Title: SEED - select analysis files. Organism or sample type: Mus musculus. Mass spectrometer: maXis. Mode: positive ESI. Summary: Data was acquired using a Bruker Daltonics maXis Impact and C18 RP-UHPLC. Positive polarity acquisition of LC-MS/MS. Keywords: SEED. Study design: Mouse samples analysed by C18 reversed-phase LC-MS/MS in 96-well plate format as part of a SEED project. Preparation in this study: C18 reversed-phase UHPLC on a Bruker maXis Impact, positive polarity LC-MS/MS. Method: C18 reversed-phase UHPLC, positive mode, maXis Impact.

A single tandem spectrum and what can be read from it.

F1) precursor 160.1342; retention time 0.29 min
top	101.0597 [C5H9O2+ (C3H9N lost)], 160.1342 [precursor]
high	60.0814 [C3H10N+], 83.0486 [C5H7O+ (C3H11NO lost)]
mid	70.0641 [C4H8N+ (C4H10O2 lost)], 84.0458 [C4H6NO+ (C4H12O lost)], 84.0815 [C5H10N+ (C3H8O2 lost)], 100.0747 [C5H10NO+ (C3H8O lost)], 103.0255, 115.0256, 119.0208, 133.0342, 156.9785, 158.1186
low	74.0603 [C3H8NO+ (C5H10O lost)], 85.0142, 95.0580, 98.9763
Assignment: The ion is C8H18NO2+.
